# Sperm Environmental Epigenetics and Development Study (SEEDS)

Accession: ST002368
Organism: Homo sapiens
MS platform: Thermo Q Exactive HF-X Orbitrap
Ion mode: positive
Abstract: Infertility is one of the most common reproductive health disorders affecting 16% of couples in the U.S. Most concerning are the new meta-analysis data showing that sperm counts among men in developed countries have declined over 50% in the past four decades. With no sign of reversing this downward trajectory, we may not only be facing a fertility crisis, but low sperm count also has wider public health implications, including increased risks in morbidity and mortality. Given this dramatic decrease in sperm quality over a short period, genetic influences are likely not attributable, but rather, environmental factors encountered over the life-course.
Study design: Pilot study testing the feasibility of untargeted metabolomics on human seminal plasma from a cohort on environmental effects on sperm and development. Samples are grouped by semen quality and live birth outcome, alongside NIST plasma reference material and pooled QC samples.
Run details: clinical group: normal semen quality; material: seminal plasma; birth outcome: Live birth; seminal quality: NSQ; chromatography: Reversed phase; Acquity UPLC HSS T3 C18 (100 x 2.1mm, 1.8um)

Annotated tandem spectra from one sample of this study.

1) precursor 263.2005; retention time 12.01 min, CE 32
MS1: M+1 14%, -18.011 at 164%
79.0544 10 [C6H7+ (C11H20O2 lost)]
91.0543 11 [C7H7+ (C10H20O2 lost)]
93.0701 16 [C7H9+ (C10H18O2 lost)]
105.0699 19 [C8H9+ (C9H18O2 lost)]
107.0855 11 [C8H11+ (C9H16O2 lost)]
119.0854 31 [C9H11+ (C8H16O2 lost)]
121.1011 13 [C9H13+ (C8H14O2 lost)]
133.1012 24 [C10H13+ (C7H14O2 lost)]
147.0798 11 [C10H11O+ (C7H16O lost)]
147.1170 16 [C11H15+ (C6H12O2 lost)]
161.0971 13 [C11H13O+ (C6H14O lost)]
161.1331 13 [C12H17+ (C5H10O2 lost)]
175.1124 11 [C12H15O+ (C5H12O lost)]
179.1100 11
193.1288 12
203.1796 29 [C15H23+ (C2H4O2 lost)]
245.1920 18
263.2008 100 [precursor]
Annotation: Ion formula C17H27O2+; adduct and structure open. Confidence 1.00.

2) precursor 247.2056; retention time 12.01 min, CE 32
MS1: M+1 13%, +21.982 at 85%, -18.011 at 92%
67.0545 6 [C5H7+ (C12H20O lost)]
79.0545 8 [C6H7+ (C11H20O lost)]
91.0541 5 [C7H7+ (C10H20O lost)]
93.0702 10 [C7H9+ (C10H18O lost)]
107.0855 6 [C8H11+ (C9H16O lost)]
119.0858 5 [C9H11+ (C8H16O lost)]
121.1013 18 [C9H13+ (C8H14O lost)]
131.0860 7 [C10H11+ (C7H16O lost)]
133.1014 10 [C10H13+ (C7H14O lost)]
135.1172 7 [C10H15+ (C7H12O lost)]
145.1016 10 [C11H13+ (C6H14O lost)]
149.0967 7 [C10H13O+ (C7H14 lost)]
159.1175 6 [C12H15+ (C5H12O lost)]
163.1127 7 [C11H15O+ (C6H12 lost)]
163.1486 7 [C12H19+ (C5H8O lost)]
219.0918 10
229.1958 17 [C17H25+ (H2O lost)]
247.2071 100 [precursor]
Annotation: Ion formula C17H27O+; adduct and structure open. Confidence 1.00.

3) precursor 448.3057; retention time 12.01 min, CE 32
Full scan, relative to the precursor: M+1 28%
71.0858 1 [C5H11+]
99.0804 1 [C6H11O+]
108.0807 1 [C7H10N+]
162.1269 1 [C11H16N+]
176.1432 3 [C12H18N+]
202.1612 2
208.1328 3 [C12H18NO2+]
222.1490 10 [C13H20NO2+]
234.1494 1 [C14H20NO2+]
276.2305 1
288.1974 1
317.2116 1 [C20H29O3+ (C6H13NO2 lost)]
334.2316 1
348.2167 2 [C20H30NO4+ (C6H12O lost)]
384.2903 1 [C25H38NO2+ (CH2O2 + H2O lost)]
402.3002 10 [C25H40NO3+ (CH2O2 lost)]
430.2935 3
448.3058 100 [precursor]
Annotation: Ion formula C26H42NO5+; adduct and structure open. Confidence 0.96.

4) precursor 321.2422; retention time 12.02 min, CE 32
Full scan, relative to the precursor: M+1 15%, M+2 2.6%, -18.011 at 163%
67.0543 23 [C5H7+]
81.0703 11 [C6H9+]
93.0704 9 [C7H9+]
95.0855 13 [C7H11+]
105.0700 10 [C8H9+]
107.0858 12 [C8H11+]
109.1015 24 [C8H13+]
119.0860 12 [C9H11+]
121.1009 10 [C9H13+]
131.0859 9 [C10H11+ (C10H22O3 lost)]
133.1015 11 [C10H13+ (C10H20O3 lost)]
145.1020 8 [C11H13+ (C9H20O3 lost)]
147.1172 10 [C11H15+ (C9H18O3 lost)]
187.1493 12
205.1593 13 [C14H21O+ (C6H12O2 lost)]
285.2216 14 [C20H29O+ (2 H2O lost)]
303.2320 100 [C20H31O2+ (H2O lost)]
321.2440 61 [precursor]
Annotation: Ion formula C20H33O3+; adduct and structure open. Confidence 1.00.

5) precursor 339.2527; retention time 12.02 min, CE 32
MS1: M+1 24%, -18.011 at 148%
67.0544 22 [C5H7+]
79.0544 14 [C6H7+]
81.0697 13 [C6H9+]
95.0858 14 [C7H11+]
105.0700 17 [C8H9+]
107.0858 13 [C8H11+]
109.1016 23 [C8H13+]
119.0863 15 [C9H11+]
121.1013 14 [C9H13+]
133.1007 13 [C10H13+]
161.1316 12 [C12H17+ (C8H18O4 lost)]
187.1491 16
202.8739 14
205.1588 13 [C14H21O+ (C6H14O3 lost)]
277.2169 22 [C18H29O2+ (C2H6O2 lost)]
285.2236 14
303.2319 100 [C20H31O2+ (2 H2O lost)]
321.2458 22
Annotation: Ion formula C20H35O4+; adduct and structure open. Confidence 1.00.

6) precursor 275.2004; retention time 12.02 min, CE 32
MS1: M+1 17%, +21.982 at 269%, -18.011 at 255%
81.0701 10 [C6H9+ (C12H18O2 lost)]
91.0543 7 [C7H7+ (C11H20O2 lost)]
93.0697 5 [C7H9+ (C11H18O2 lost)]
95.0858 4 [C7H11+ (C11H16O2 lost)]
105.0699 16 [C8H9+ (C10H18O2 lost)]
107.0854 5 [C8H11+ (C10H16O2 lost)]
119.0857 15 [C9H11+ (C9H16O2 lost)]
121.1014 4 [C9H13+ (C9H14O2 lost)]
131.0854 8 [C10H11+ (C8H16O2 lost)]
133.1017 13 [C10H13+ (C8H14O2 lost)]
145.1017 9 [C11H13+ (C7H14O2 lost)]
147.1169 18 [C11H15+ (C7H12O2 lost)]
159.1169 14 [C12H15+ (C6H12O2 lost)]
161.1325 6 [C12H17+ (C6H10O2 lost)]
173.1335 5 [C13H17+ (C5H10O2 lost)]
239.1783 5
257.1908 10 [C18H25O+ (H2O lost)]
275.2014 100 [precursor]
Annotation: Ion formula C18H27O2+; adduct and structure open. Class: Fatty Acyls. Confidence 1.00.

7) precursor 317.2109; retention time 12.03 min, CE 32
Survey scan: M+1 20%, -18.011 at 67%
129.0700 14 [C10H9+ (C10H20O3 lost)]
131.0854 18 [C10H11+ (C10H18O3 lost)]
145.1017 15 [C11H13+ (C9H16O3 lost)]
157.1017 14 [C12H13+ (C8H16O3 lost)]
169.1022 23 [C13H13+ (C7H16O3 lost)]
171.1173 12 [C13H15+ (C7H14O3 lost)]
183.1152 15
201.1284 18 [C14H17O+ (C6H12O2 lost)]
227.1792 12 [C17H23+ (C3H6O3 lost)]
239.1830 16
245.1917 15
255.1750 11 [C18H23O+ (C2H6O2 lost)]
257.1906 14 [C18H25O+ (C2H4O2 lost)]
271.2067 24 [C19H27O+ (CH2O2 lost)]
273.1834 16
281.1898 25 [C20H25O+ (2 H2O lost)]
299.2008 80 [C20H27O2+ (H2O lost)]
317.2110 100 [precursor]
Annotation: Ion formula C20H29O3+; adduct and structure open. Confidence 1.00.

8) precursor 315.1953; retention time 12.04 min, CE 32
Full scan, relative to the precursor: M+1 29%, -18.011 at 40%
81.0699 7 [C6H9+]
93.0700 7 [C7H9+]
129.0707 8 [C10H9+ (C10H18O3 lost)]
157.1024 7
159.0820 8
167.0858 7 [C13H11+ (C7H16O3 lost)]
171.0810 7 [C12H11O+ (C8H16O2 lost)]
173.0968 7 [C12H13O+ (C8H14O2 lost)]
181.1018 7 [C14H13+ (C6H14O3 lost)]
185.0965 19 [C13H13O+ (C7H14O2 lost)]
199.1127 8 [C14H15O+ (C6H12O2 lost)]
201.1258 10
203.1075 7 [C13H15O2+ (C7H12O lost)]
213.1280 18 [C15H17O+ (C5H10O2 lost)]
231.1392 12
279.1748 13 [C20H23O+ (2 H2O lost)]
297.1844 42 [C20H25O2+ (H2O lost)]
315.1964 100 [precursor]
Annotation: Ion formula C20H27O3+; adduct and structure open. Confidence 1.00.

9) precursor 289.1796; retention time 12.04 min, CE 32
81.0340 44 [C5H5O+]
84.9598 26
91.0549 26 [C7H7+ (C11H18O3 lost)]
105.0704 38 [C8H9+ (C10H16O3 lost)]
117.0700 50 [C9H9+ (C9H16O3 lost)]
119.0861 35 [C9H11+ (C9H14O3 lost)]
129.0703 28 [C10H9+ (C8H16O3 lost)]
131.0855 88 [C10H11+ (C8H14O3 lost)]
143.0864 34 [C11H11+ (C7H14O3 lost)]
145.1017 100 [C11H13+ (C7H12O3 lost)]
155.0860 35 [C12H11+ (C6H14O3 lost)]
159.1178 53 [C12H15+ (C6H10O3 lost)]
169.1015 31 [C13H13+ (C5H12O3 lost)]
173.0972 41 [C12H13O+ (C6H12O2 lost)]
229.1981 84
243.1747 29 [C17H23O+ (CH2O2 lost)]
271.1685 45 [C18H23O2+ (H2O lost)]
271.2144 28
Annotation: Ion formula C18H25O3+; adduct and structure open. Confidence 0.98.

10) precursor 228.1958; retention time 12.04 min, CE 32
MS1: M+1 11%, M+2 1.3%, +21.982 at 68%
55.0545 18 [C4H7+ (C9H19NO2 lost)]
67.0544 29 [C5H7+ (C8H19NO2 lost)]
69.0699 18 [C5H9+ (C8H17NO2 lost)]
81.0699 36 [C6H9+ (C7H17NO2 lost)]
83.0856 39 [C6H11+ (C7H15NO2 lost)]
95.0856 100 [C7H11+ (C6H15NO2 lost)]
97.1012 28 [C7H13+ (C6H13NO2 lost)]
109.1014 66 [C8H13+ (C5H13NO2 lost)]
119.0857 21 [C9H11+ (C4H15NO2 lost)]
133.1016 22 [C10H13+ (C3H13NO2 lost)]
147.1175 14 [C11H15+ (C2H11NO2 lost)]
168.9250 62
175.1482 95 [C13H19+ (2 H2O + NH3 lost)]
185.9279 42
186.9362 32
193.1589 50 [C13H21O+ (H2O + NH3 lost)]
203.9387 57
211.1685 17 [C13H23O2+ (NH3 lost)]
Annotation: Ion formula C13H26NO2+; adduct and structure open. Confidence 0.99.

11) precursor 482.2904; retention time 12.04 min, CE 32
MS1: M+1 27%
95.0848 4 [C7H11+]
105.0695 3 [C8H9+]
107.0728 6 [C7H9N+•]
118.0652 5 [C8H8N+]
132.0803 3 [C9H10N+]
164.0700 8 [C9H10NO2+]
210.1284 9 [C15H16N+]
233.1392 3 [C11H21O5+]
242.1156 3 [C12H18O5+•]
254.1164 3
255.1239 7
256.1342 5 [C16H18NO2+]
336.1967 6 [C22H26NO2+ (C7H14O3 lost)]
382.2013 27 [C23H28NO4+ (C6H12O lost)]
436.2793 3
450.3155 4
464.2897 3
482.2924 100 [precursor]
Annotation: Ion formula C29H40NO5+; adduct and structure open. Confidence 0.98.

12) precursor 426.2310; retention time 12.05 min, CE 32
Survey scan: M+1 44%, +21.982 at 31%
119.0842 7
126.0217 18 [C2H8NO3S+]
131.0851 12 [C10H11+]
203.1450 12
273.2200 12
283.2083 14 [C17H31OS+ (C5H5NO4 lost)]
301.2173 100 [C20H29O2+ (C2H7NO3S lost)]
371.1521 11
394.1921 20
412.1944 15
Annotation: Ion formula C22H36NO5S+; adduct and structure open. Confidence 0.95.

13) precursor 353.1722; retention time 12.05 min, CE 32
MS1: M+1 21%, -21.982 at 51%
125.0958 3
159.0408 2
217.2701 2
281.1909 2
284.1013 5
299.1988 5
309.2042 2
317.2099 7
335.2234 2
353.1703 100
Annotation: Not annotated.

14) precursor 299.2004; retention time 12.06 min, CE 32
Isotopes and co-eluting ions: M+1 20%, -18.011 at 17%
117.0705 4 [C9H9+ (C11H18O2 lost)]
129.0702 12 [C10H9+ (C10H18O2 lost)]
131.0857 5 [C10H11+ (C10H16O2 lost)]
141.0699 6 [C11H9+ (C9H18O2 lost)]
143.0869 5
155.0858 12 [C12H11+ (C8H16O2 lost)]
157.1015 4 [C12H13+ (C8H14O2 lost)]
169.1013 20 [C13H13+ (C7H14O2 lost)]
171.1172 4 [C13H15+ (C7H12O2 lost)]
183.1167 14 [C14H15+ (C6H12O2 lost)]
197.1326 8 [C15H17+ (C5H10O2 lost)]
215.1062 4 [C14H15O2+ (C6H12 lost)]
229.1215 4 [C15H17O2+ (C5H10 lost)]
237.1634 5 [C18H21+ (C2H6O2 lost)]
239.1799 32 [C18H23+ (C2H4O2 lost)]
253.1968 11
281.1893 10 [C20H25O+ (H2O lost)]
299.2007 100 [precursor]
Annotation: Ion formula C20H27O2+; adduct and structure open. Confidence 1.00.

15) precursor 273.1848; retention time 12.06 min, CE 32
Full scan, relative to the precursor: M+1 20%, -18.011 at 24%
105.0702 7 [C8H9+ (C10H16O2 lost)]
117.0701 8 [C9H9+ (C9H16O2 lost)]
129.0701 33 [C10H9+ (C8H16O2 lost)]
131.0857 8 [C10H11+ (C8H14O2 lost)]
143.0859 26 [C11H11+ (C7H14O2 lost)]
157.1012 17 [C12H13+ (C6H12O2 lost)]
171.1171 15 [C13H15+ (C5H10O2 lost)]
175.0756 8 [C11H11O2+ (C7H14 lost)]
185.1331 6 [C14H17+ (C4H8O2 lost)]
189.0912 9 [C12H13O2+ (C6H12 lost)]
203.1061 6 [C13H15O2+ (C5H10 lost)]
213.1645 27 [C16H21+ (C2H4O2 lost)]
218.8681 7
220.8844 10
227.1798 27 [C17H23+ (CH2O2 lost)]
245.1937 6
255.1720 13
273.1836 100 [precursor]
Annotation: Ion formula C18H25O2+; adduct and structure open. Confidence 0.99.

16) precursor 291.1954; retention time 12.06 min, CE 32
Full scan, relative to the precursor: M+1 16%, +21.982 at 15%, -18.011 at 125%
91.0546 19 [C7H7+]
105.0699 17 [C8H9+ (C10H18O3 lost)]
119.0858 27 [C9H11+ (C9H16O3 lost)]
129.0698 14 [C10H9+ (C8H18O3 lost)]
131.0858 100 [C10H11+ (C8H16O3 lost)]
133.1020 18 [C10H13+ (C8H14O3 lost)]
143.0852 16 [C11H11+ (C7H16O3 lost)]
147.0809 15 [C10H11O+ (C8H16O2 lost)]
147.1169 16 [C11H15+ (C7H12O3 lost)]
149.0963 34
151.1122 13 [C10H15O+ (C8H12O2 lost)]
157.1009 17 [C12H13+ (C6H14O3 lost)]
177.0910 82 [C11H13O2+ (C7H14O lost)]
217.1960 13 [C16H25+ (C2H2O3 lost)]
218.8679 22
227.1804 28 [C17H23+ (CH2O2 + H2O lost)]
245.1908 70 [C17H25O+ (CH2O2 lost)]
273.1857 86 [C18H25O2+ (H2O lost)]
Annotation: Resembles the [M+H-H2O]+ spectrum of 12,15-dihydroxy-7-methyl-8-oxabicyclo[11.3.0]hexadeca-2,10-dien-9-one (CC1CCCC=CC2CC(O)CC2C(O)C=CC(=O)O1, m/z 263.1642); the precursor differs by +C2H4. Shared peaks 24, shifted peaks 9. That gives C18H27O3+. The scaffold is a hypothesis.

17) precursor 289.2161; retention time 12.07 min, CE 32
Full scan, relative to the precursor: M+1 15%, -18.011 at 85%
81.0700 8 [C6H9+]
84.9599 9
91.0542 8 [C7H7+ (C12H22O2 lost)]
105.0699 12 [C8H9+ (C11H20O2 lost)]
117.0696 18 [C9H9+ (C10H20O2 lost)]
119.0852 12 [C9H11+ (C10H18O2 lost)]
129.0701 8 [C10H9+ (C9H20O2 lost)]
131.0855 40 [C10H11+ (C9H18O2 lost)]
143.0853 11 [C11H11+ (C8H18O2 lost)]
145.1013 33 [C11H13+ (C8H16O2 lost)]
159.1171 22 [C12H15+ (C7H14O2 lost)]
173.0964 10 [C12H13O+ (C7H16O lost)]
173.1330 7 [C13H17+ (C6H12O2 lost)]
227.1817 8
229.1973 38
243.1728 10
271.2077 9
289.2151 100 [precursor]
Annotation: Ion formula C19H29O2+; adduct and structure open. Confidence 1.00.

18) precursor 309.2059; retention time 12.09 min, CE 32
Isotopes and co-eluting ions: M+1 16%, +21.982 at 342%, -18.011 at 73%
71.0856 9 [C5H11+]
91.0541 14 [C7H7+]
99.0804 12 [C6H11O+]
119.0860 8 [C9H11+ (C9H18O4 lost)]
131.0858 100 [C10H11+ (C8H18O4 lost)]
133.1020 10 [C10H13+ (C8H16O4 lost)]
145.1012 26 [C11H13+ (C7H16O4 lost)]
147.1169 15 [C11H15+ (C7H14O4 lost)]
149.0963 26 [C10H13O+ (C8H16O3 lost)]
157.1019 9 [C12H13+ (C6H16O4 lost)]
177.0912 92 [C11H13O2+ (C7H16O2 lost)]
190.8737 8
191.1079 16
208.8846 11
227.1803 28 [C17H23+ (CH6O4 lost)]
245.1915 41
273.1856 75 [C18H25O2+ (2 H2O lost)]
291.1959 33 [C18H27O3+ (H2O lost)]
Annotation: Ion formula C18H29O4+; adduct and structure open. Confidence 0.99.

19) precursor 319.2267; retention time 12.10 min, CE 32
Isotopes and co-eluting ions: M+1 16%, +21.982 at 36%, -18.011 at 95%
67.0542 12 [C5H7+]
81.0698 12 [C6H9+]
93.0698 14 [C7H9+]
95.0854 13 [C7H11+]
105.0699 14 [C8H9+]
107.0853 11 [C8H11+]
111.0808 11 [C7H11O+]
131.0856 17 [C10H11+ (C10H20O3 lost)]
159.1164 11 [C12H15+ (C8H16O3 lost)]
173.1335 12 [C13H17+ (C7H14O3 lost)]
185.1318 11 [C14H17+ (C6H14O3 lost)]
202.8736 11
203.1427 19 [C14H19O+ (C6H12O2 lost)]
220.8836 15
273.2210 20 [C19H29O+ (CH2O2 lost)]
283.2057 19 [C20H27O+ (2 H2O lost)]
301.2160 100 [C20H29O2+ (H2O lost)]
319.2280 86 [precursor]
Annotation: Ion formula C20H31O3+; adduct and structure open. Confidence 1.00.

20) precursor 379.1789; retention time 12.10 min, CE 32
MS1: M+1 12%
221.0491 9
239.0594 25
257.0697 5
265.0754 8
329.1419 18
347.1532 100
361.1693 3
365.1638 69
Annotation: No annotation.

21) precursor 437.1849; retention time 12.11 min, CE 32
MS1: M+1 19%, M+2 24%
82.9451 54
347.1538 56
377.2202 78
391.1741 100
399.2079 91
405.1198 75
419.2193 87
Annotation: No annotation.

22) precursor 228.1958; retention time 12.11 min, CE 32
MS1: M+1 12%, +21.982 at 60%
67.0543 29 [C5H7+ (C8H19NO2 lost)]
69.0700 18 [C5H9+ (C8H17NO2 lost)]
81.0701 36 [C6H9+ (C7H17NO2 lost)]
83.0856 37 [C6H11+ (C7H15NO2 lost)]
95.0856 100 [C7H11+ (C6H15NO2 lost)]
97.1013 34 [C7H13+ (C6H13NO2 lost)]
109.1012 70 [C8H13+ (C5H13NO2 lost)]
119.0861 19 [C9H11+ (C4H15NO2 lost)]
133.1014 21 [C10H13+ (C3H13NO2 lost)]
168.9251 69
172.1199 18
175.1481 85 [C13H19+ (2 H2O + NH3 lost)]
185.9281 55
186.9356 38
193.1590 48 [C13H21O+ (H2O + NH3 lost)]
203.9388 82
211.1705 19
213.9597 16
Annotation: Ion formula C13H26NO2+; adduct and structure open. Confidence 0.99.

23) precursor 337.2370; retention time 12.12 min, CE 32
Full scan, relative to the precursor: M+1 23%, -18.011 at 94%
67.0544 24 [C5H7+]
81.0699 29 [C6H9+]
93.0699 31 [C7H9+]
95.0857 25 [C7H11+]
105.0699 19 [C8H9+]
107.0855 18 [C8H11+]
119.0858 19 [C9H11+]
131.0854 19 [C10H11+]
147.1169 24 [C11H15+ (C9H18O4 lost)]
173.1326 18 [C13H17+ (C7H16O4 lost)]
193.1230 18 [C12H17O2+ (C8H16O2 lost)]
273.2215 27 [C19H29O+ (CH2O2 + H2O lost)]
283.2047 18
289.2161 71 [C19H29O2+ (CH4O2 lost)]
291.2311 33 [C19H31O2+ (CH2O2 lost)]
301.2162 100 [C20H29O2+ (2 H2O lost)]
319.2268 92 [C20H31O3+ (H2O lost)]
337.2393 16 [precursor]
Annotation: Ion formula C20H33O4+; adduct and structure open. Confidence 1.00.

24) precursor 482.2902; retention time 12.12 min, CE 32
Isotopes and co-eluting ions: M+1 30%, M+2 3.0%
107.0492 3 [C7H7O+]
107.0727 2 [C7H9N+•]
118.0653 2 [C8H8N+]
119.0490 1 [C8H7O+]
121.0651 2 [C8H9O+]
123.0442 2 [C7H7O2+]
132.0811 2 [C9H10N+]
147.0444 1 [C9H7O2+]
164.0710 2 [C9H10NO2+]
202.1592 4 [C14H20N+]
210.1281 2 [C15H16N+]
255.1272 2
318.2434 3 [C20H32NO2+ (C9H8O3 lost)]
336.1976 2
382.2012 8 [C23H28NO4+ (C6H12O lost)]
436.2848 7 [C28H38NO3+ (CH2O2 lost)]
464.2841 2
482.2902 100 [precursor]
Annotation: Ion formula C29H40NO5+; adduct and structure open. Confidence 0.98.

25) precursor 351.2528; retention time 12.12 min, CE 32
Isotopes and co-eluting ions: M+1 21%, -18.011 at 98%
67.0546 18 [C5H7+]
81.0699 22 [C6H9+]
93.0701 31 [C7H9+]
95.0858 21 [C7H11+]
105.0698 17 [C8H9+]
107.0857 17 [C8H11+]
109.1013 16 [C8H13+]
111.0804 16 [C7H11O+]
131.0857 18 [C10H11+]
147.1171 18 [C11H15+]
149.1323 20 [C11H17+]
159.1170 17 [C12H15+ (C9H20O4 lost)]
273.2265 18
283.2065 16 [C20H27O+ (CH8O3 lost)]
291.2397 21
301.2161 100 [C20H29O2+ (CH6O2 lost)]
319.2268 70 [C20H31O3+ (CH4O lost)]
333.2470 56
Annotation: Ion formula C21H35O4+; adduct and structure open. Confidence 1.00.

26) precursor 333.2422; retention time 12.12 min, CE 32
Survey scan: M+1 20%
67.0544 11 [C5H7+]
93.0700 9 [C7H9+]
95.0856 9 [C7H11+]
105.0700 11 [C8H9+]
109.1013 9 [C8H13+]
117.0699 10 [C9H9+]
131.0857 21 [C10H11+]
145.1013 12 [C11H13+ (C10H20O3 lost)]
147.0804 9 [C10H11O+ (C11H22O2 lost)]
159.1168 8 [C12H15+ (C9H18O3 lost)]
173.1321 14 [C13H17+ (C8H16O3 lost)]
185.1326 12 [C14H17+ (C7H16O3 lost)]
203.1435 12 [C14H19O+ (C7H14O2 lost)]
273.2247 13
283.2053 15 [C20H27O+ (CH6O2 lost)]
301.2163 100 [C20H29O2+ (CH4O lost)]
315.1919 14
333.2414 46 [precursor]
Annotation: Level 3: related to the [M+H-H2O]+ ion of Prostaglandin A1, CCCCCC(O)C=CC1C=CC(=O)C1CCCCCCC(=O)O, with +CH2 (+14.0157 Da). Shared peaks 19, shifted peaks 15. That gives C21H33O3+. Probably one more CH2 (methylated form or homolog); the site is not known. The link is tentative.

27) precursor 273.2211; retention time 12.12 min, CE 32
91.0543 15 [C7H7+ (C12H22O lost)]
93.0701 14 [C7H9+ (C12H20O lost)]
105.0702 13 [C8H9+ (C11H20O lost)]
117.0701 13 [C9H9+ (C10H20O lost)]
119.0855 13 [C9H11+ (C10H18O lost)]
129.0701 25 [C10H9+ (C9H20O lost)]
131.0857 18 [C10H11+ (C9H18O lost)]
143.0857 26 [C11H11+ (C8H18O lost)]
145.1015 10 [C11H13+ (C8H16O lost)]
147.1167 14 [C11H15+ (C8H14O lost)]
157.1012 53 [C12H13+ (C7H16O lost)]
171.1167 47 [C13H15+ (C6H14O lost)]
185.1325 23 [C14H17+ (C5H12O lost)]
189.0903 10
203.1062 26
217.1215 14
227.1795 100 [C17H23+ (C2H6O lost)]
245.1886 16
Annotation: Ion formula C19H29O+; adduct and structure open. Confidence 1.00.

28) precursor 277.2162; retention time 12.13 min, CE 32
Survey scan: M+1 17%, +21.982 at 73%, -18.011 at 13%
67.0544 11 [C5H7+]
69.0701 8 [C5H9+]
79.0543 18 [C6H7+ (C12H22O2 lost)]
81.0700 15 [C6H9+ (C12H20O2 lost)]
93.0700 44 [C7H9+ (C11H20O2 lost)]
95.0856 13 [C7H11+ (C11H18O2 lost)]
105.0699 11 [C8H9+ (C10H20O2 lost)]
107.0857 26 [C8H11+ (C10H18O2 lost)]
119.0857 10 [C9H11+ (C9H18O2 lost)]
121.1013 22 [C9H13+ (C9H16O2 lost)]
133.1013 10 [C10H13+ (C8H16O2 lost)]
135.1169 19 [C10H15+ (C8H14O2 lost)]
147.1167 11 [C11H15+ (C7H14O2 lost)]
149.1326 29 [C11H17+ (C7H12O2 lost)]
161.1331 13 [C12H17+ (C6H12O2 lost)]
163.1478 11 [C12H19+ (C6H10O2 lost)]
221.1539 11 [C14H21O2+ (C4H8 lost)]
277.2179 100 [precursor]
Annotation: Ion formula C18H29O2+; adduct and structure open. Confidence 1.00.

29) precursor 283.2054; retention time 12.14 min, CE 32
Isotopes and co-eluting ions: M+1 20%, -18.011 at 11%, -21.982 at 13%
129.0697 4 [C10H9+ (C10H18O lost)]
131.0854 4 [C10H11+ (C10H16O lost)]
143.0853 6 [C11H11+ (C9H16O lost)]
147.0806 4 [C10H11O+ (C10H16 lost)]
157.1013 4 [C12H13+ (C8H14O lost)]
171.1169 6 [C13H15+ (C7H12O lost)]
183.1167 5 [C14H15+ (C6H12O lost)]
185.1325 12 [C14H17+ (C6H10O lost)]
195.1173 4 [C15H15+ (C5H12O lost)]
199.1112 8 [C14H15O+ (C6H12 lost)]
199.1488 5 [C15H19+ (C5H8O lost)]
203.1426 5 [C14H19O+ (C6H8 lost)]
209.1325 6 [C16H17+ (C4H10O lost)]
213.1270 4 [C15H17O+ (C5H10 lost)]
251.1810 6
255.2133 4
265.1950 12 [C20H25+ (H2O lost)]
283.2057 100 [precursor]
Annotation: Ion formula C20H27O+; adduct and structure open. Confidence 1.00.
